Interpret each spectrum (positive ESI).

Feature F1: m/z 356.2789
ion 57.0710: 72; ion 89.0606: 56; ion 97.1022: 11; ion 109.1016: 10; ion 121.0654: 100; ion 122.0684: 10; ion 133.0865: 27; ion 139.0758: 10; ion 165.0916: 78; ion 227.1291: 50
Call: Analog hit: MG 18:3 | [M+NH4]+ | delta -14.0157 | -CH2. Formula C20H34O4, [M+NH4]+. Probably one CH2 fewer (demethylated form or lower homolog); the site is not known. The scaffold is a hypothesis. Eluted at 665 s.
Fragment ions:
57.0710: C4H9+
121.0654: C8H9O+
139.0758: C8H11O2+
165.0916: C10H13O2+ (C10H25NO2 lost)
227.1291: C12H19O4+ (C8H19N lost)

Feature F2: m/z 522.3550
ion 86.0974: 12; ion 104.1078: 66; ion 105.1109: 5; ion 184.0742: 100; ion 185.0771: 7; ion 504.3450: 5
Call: [M+H]+ of LPC 18:1, C26H52NO7P (rule-based lipid annotation). Double-bond position and branching are not determined. Eluted at 671 s.
Fragment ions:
86.0974: C5H12N+
104.1078: C5H14NO+
184.0742: C5H15NO4P+
504.3450: C26H51NO6P+ (H2O lost)

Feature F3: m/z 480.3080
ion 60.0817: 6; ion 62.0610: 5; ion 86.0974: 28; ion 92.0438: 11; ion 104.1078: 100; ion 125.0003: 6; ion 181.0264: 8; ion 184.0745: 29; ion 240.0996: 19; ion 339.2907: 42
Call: The ion is C23H47NO7P+. Confidence 1.00. Eluted at 668 s.
Fragment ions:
60.0817: C3H10N+
62.0610: C2H8NO+
86.0974: C5H12N+
104.1078: C5H14NO+
125.0003: C2H6O4P+
181.0264: C5H10O5P+
184.0745: C5H15NO4P+
240.0996: C8H19NO5P+
339.2907: C21H39O3+ (C2H8NO4P lost)

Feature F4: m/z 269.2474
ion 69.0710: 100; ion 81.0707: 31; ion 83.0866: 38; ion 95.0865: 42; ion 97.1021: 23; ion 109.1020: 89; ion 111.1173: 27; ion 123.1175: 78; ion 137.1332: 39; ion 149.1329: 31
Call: C17H33O2+; most likely C17H32O2 as [M+H]+. No structure assigned. Confidence 0.86. Eluted at 672 s.
Candidates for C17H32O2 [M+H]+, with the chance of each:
CC(O)CC1C(C)(O)CCC2C(C)(C)CCCC21C: 0.16
other: 0.84
Fragment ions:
69.0710: C5H9+
81.0707: C6H9+ (C11H24O2 lost)
83.0866: C6H11+ (C11H22O2 lost)
95.0865: C7H11+ (C10H22O2 lost)
97.1021: C7H13+ (C10H20O2 lost)
109.1020: C8H13+ (C9H20O2 lost)
111.1173: C8H15+ (C9H18O2 lost)
123.1175: C9H15+ (C8H18O2 lost)
137.1332: C10H17+ (C7H16O2 lost)

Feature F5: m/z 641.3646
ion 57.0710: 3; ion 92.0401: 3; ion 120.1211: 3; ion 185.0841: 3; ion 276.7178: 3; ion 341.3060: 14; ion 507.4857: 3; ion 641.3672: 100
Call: C32H58KO10+; most likely C32H58O10 as [M+K]+. No structure assigned. Another ion of the same compound would help confirm this. Confidence 0.91. Eluted at 653 s.
Fragment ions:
57.0710: C4H9+
341.3060: C21H41O3+
641.3672: precursor

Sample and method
Species: Homo sapiens
Mass spectrometer: Q Exactive
Material: cultured cells
Data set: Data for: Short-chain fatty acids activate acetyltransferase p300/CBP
